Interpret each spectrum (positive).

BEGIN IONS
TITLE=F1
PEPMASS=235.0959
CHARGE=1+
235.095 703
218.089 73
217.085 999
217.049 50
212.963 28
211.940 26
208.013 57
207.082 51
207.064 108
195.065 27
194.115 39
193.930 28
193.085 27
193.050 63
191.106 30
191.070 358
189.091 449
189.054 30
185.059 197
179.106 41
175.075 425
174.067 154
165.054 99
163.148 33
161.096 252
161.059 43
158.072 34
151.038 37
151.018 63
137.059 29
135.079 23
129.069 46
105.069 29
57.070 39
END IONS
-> C13H15O4+; most likely C13H14O4 as [M+H]+. No structure assigned. Retention time: 176 s.

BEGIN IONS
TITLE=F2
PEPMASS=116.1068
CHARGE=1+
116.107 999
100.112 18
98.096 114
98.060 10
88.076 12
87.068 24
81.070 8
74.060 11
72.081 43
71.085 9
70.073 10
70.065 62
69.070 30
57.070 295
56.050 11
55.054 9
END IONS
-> Ion formula C6H14NO+; adduct and structure open. Retention time: 191 s.

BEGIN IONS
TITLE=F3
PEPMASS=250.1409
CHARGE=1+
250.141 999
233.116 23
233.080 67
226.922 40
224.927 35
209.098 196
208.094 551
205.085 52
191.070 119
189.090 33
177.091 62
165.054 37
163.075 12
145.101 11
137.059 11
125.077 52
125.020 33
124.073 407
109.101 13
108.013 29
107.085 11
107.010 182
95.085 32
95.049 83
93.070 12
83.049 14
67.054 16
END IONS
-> Ion formula C12H21NNaO3+; adduct and structure open. Another ion of the same compound would help confirm this. Retention time: 173 s.

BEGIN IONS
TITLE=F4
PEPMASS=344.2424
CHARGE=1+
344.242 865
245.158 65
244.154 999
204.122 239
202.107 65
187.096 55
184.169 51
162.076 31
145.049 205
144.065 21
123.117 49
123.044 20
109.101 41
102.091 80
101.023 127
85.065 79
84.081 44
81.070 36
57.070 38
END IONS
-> Peaks explained: 244.154 C12H22NO4+, 204.122 C9H18NO4+. C18H34NO5+; most likely C18H33NO5 as [M+H]+. No structure assigned. Retention time: 191 s.
Candidates for C18H33NO5 [M+H]+, with the chance of each: CC(C)OC(=O)CCC(=O)OCCN1C(C)(C)CC(O)CC1(C)C (in silico) 8%; COC(C)C(=O)CCC(=O)OCCN1C(C)(C)CC(O)CC1(C)C 6%; CCCOC(=O)CCC(=O)OCCN1C(C)(C)CC(O)CC1(C)C (in silico) 4%; none of these 82%

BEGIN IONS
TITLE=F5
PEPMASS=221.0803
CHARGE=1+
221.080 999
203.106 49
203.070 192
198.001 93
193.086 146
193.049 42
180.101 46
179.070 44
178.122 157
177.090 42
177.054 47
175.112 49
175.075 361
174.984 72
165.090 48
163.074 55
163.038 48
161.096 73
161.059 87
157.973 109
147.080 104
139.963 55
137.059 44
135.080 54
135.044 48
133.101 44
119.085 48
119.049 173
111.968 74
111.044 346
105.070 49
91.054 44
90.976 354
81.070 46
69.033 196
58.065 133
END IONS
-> Ion formula C12H13O4+; adduct and structure open. Retention time: 188 s.

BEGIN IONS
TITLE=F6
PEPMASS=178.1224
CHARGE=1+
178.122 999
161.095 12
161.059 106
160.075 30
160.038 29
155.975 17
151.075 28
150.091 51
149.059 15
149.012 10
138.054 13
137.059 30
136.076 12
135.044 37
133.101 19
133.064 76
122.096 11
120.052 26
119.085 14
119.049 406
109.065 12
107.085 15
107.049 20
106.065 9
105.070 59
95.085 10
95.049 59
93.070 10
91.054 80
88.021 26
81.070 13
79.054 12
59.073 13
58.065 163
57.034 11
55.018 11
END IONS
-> Fragments: 133.064 C9H9O+, 119.049 C8H7O+, 105.070 C8H9+, 95.049 C6H7O+, 91.054 C7H7+, 58.065 C3H8N+. Ion formula C11H16NO+; adduct and structure open. Retention time: 176 s.
Candidates for C11H16NO [M]+, with the chance of each: (2-formylphenyl)methyl-trimethylazanium, C[N+](C)(C)Cc1ccccc1C=O 25%; trimethyl(phenacyl)azanium, C[N+](C)(C)CC(=O)c1ccccc1 4%; (3-formylphenyl)methyl-trimethylazanium, C[N+](C)(C)Cc1cccc(C=O)c1 3%; none of these 68%

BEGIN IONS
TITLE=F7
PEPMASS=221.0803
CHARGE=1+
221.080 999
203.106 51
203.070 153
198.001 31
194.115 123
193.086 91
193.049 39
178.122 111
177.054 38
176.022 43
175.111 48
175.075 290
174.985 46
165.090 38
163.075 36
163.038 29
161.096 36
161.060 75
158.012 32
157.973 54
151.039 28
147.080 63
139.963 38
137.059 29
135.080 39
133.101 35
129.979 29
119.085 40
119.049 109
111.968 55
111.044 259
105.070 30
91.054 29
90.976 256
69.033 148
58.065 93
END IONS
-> Ion formula C12H13O4+; adduct and structure open. Retention time: 176 s.

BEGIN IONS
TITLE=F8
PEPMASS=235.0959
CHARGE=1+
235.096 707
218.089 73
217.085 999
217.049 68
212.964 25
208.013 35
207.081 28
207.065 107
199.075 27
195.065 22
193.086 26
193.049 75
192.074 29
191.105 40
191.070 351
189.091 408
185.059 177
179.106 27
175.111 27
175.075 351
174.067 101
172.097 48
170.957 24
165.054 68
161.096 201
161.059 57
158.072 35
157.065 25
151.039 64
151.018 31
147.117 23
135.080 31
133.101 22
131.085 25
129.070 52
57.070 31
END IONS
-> Peaks explained: 217.085 C13H13O3+, 189.091 C12H13O2+, 175.075 C11H11O2+. C13H15O4+; most likely C13H14O4 as [M+H]+. No structure assigned. Retention time: 190 s.

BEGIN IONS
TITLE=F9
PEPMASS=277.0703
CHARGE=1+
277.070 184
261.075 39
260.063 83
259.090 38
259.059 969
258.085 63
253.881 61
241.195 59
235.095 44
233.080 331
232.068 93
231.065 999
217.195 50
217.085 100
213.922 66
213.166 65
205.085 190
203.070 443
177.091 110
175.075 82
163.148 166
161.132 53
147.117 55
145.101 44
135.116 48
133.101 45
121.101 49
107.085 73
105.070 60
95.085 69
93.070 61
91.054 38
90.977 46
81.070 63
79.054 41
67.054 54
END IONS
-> Assigned ions: 259.059 C14H11O5+, 233.080 C13H13O4+, 231.065 C13H11O4+, 203.070 C12H11O3+. C14H13O6+; most likely C14H12O6 as [M+H]+. No structure assigned. Retention time: 177 s.

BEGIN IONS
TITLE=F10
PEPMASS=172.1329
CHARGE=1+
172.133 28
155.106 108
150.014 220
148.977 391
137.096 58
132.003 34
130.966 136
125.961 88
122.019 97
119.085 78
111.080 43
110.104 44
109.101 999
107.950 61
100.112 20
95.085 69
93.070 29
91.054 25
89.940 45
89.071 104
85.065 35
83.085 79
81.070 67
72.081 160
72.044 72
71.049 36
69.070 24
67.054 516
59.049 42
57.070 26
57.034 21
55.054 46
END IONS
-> C9H18NO2+; most likely C9H14O2 as [M+NH4]+. No structure assigned. Retention time: 174 s.

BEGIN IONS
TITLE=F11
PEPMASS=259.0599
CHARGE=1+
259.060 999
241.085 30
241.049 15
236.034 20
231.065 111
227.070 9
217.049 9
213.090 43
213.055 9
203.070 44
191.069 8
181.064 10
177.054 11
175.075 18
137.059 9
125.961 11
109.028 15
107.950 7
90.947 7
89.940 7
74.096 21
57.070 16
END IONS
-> Main product ions: 241.049 C14H9O4+, 231.065 C13H11O4+, 203.070 C12H11O3+, 177.054 C10H9O3+, 175.075 C11H11O2+, 109.028 C6H5O2+. Ion formula C14H11O5+; adduct and structure open. Retention time: 175 s.

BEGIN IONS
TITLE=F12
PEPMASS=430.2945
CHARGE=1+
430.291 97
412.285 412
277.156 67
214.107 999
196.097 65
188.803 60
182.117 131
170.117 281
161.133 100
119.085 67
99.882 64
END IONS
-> Fragments: 412.285 C26H38NO3+, 214.107 C10H16NO4+. C26H39NO4, [M+H]+: CCC(C)c1c(O)c(C(=O)C2C3C(C)CC(C)CC3C=CC2C2(C)OC2C)c(O)n1C or an isomer (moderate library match). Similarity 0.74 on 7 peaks. Retention time: 182 s.

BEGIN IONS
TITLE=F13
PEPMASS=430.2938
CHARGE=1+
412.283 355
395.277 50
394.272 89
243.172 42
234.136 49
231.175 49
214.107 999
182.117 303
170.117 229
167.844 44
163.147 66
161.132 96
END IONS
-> [M+H]+ of C26H39NO4; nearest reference CCC(C)c1c(O)c(C(=O)C2C3C(C)CC(C)CC3C=CC2C2(C)OC2C)c(O)n1C, or a close isomer. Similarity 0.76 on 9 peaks. Retention time: 170 s.

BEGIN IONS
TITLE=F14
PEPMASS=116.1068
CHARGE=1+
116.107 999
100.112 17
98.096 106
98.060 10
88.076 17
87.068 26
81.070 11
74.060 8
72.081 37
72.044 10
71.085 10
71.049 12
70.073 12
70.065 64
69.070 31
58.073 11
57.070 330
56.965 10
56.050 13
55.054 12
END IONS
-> Ion formula C6H14NO+; adduct and structure open. Retention time: 180 s.

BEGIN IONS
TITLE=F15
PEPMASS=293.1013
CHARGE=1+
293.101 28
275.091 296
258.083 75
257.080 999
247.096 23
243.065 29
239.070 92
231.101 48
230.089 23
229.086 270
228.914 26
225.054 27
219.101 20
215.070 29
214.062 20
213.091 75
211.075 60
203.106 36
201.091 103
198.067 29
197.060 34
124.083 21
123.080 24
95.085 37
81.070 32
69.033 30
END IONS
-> Putatively Altenuene (C15H16O6, [M+H]+): COc1cc(O)c2c(c1)C1=CC(O)C(O)CC1(C)OC2=O. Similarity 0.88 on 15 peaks. Retention time: 169 s.

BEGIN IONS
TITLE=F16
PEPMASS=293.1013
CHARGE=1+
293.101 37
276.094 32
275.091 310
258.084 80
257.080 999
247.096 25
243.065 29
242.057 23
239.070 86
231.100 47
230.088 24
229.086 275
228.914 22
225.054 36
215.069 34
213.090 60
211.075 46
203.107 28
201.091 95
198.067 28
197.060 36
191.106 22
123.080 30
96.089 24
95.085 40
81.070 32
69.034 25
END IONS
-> Neutral formula C15H16O6 ([M+H]+); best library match Altenuene, SMILES COc1cc(O)c2c(c1)C1=CC(O)C(O)CC1(C)OC2=O. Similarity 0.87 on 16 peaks. Retention time: 191 s.

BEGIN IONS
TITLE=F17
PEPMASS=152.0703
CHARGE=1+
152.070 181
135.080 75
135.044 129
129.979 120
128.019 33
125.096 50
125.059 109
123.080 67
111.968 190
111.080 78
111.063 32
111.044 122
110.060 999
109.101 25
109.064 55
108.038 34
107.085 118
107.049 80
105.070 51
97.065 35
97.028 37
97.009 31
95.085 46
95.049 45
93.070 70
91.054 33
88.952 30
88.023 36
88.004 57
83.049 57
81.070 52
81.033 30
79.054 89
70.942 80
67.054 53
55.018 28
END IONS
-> Fragment formulas: 135.044 C8H7O2+, 110.060 C6H8NO+. C8H10NO2+; most likely C8H9NO2 as [M+H]+. No structure assigned. Retention time: 185 s.
Candidates for C8H9NO2 [M+H]+, with the chance of each: Acetaminophen, CC(=O)Nc1ccc(O)cc1 26%; 3-Acetamidophenol, CC(=O)Nc1cccc(O)c1 18%; none of these 56%

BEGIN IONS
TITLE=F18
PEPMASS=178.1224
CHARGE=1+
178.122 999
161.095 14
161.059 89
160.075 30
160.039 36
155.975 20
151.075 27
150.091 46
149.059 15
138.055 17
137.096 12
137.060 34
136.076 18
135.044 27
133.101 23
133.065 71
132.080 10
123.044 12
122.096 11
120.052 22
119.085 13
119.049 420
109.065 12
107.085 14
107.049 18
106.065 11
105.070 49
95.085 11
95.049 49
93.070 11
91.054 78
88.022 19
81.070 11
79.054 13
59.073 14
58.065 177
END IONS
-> Ion formula C11H16NO+; adduct and structure open. Retention time: 187 s.
Candidates for C11H16NO [M]+, with the chance of each: (2-formylphenyl)methyl-trimethylazanium, C[N+](C)(C)Cc1ccccc1C=O 25%; trimethyl(phenacyl)azanium, C[N+](C)(C)CC(=O)c1ccccc1 4%; (3-formylphenyl)methyl-trimethylazanium, C[N+](C)(C)Cc1cccc(C=O)c1 3%; none of these 68%

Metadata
Acquired on: Q Exactive
Study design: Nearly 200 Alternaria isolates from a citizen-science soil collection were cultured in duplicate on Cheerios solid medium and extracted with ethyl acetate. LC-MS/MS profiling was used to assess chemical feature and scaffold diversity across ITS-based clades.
This injection: method: C18 reverse phase, positive ESI, Q Exactive; material: altertoxin II; run type: standard; extract: ethyl acetate
Title: Chemical and Genetic Fungal Diversity
Tags: LCMS, ALTERNARIA
Repository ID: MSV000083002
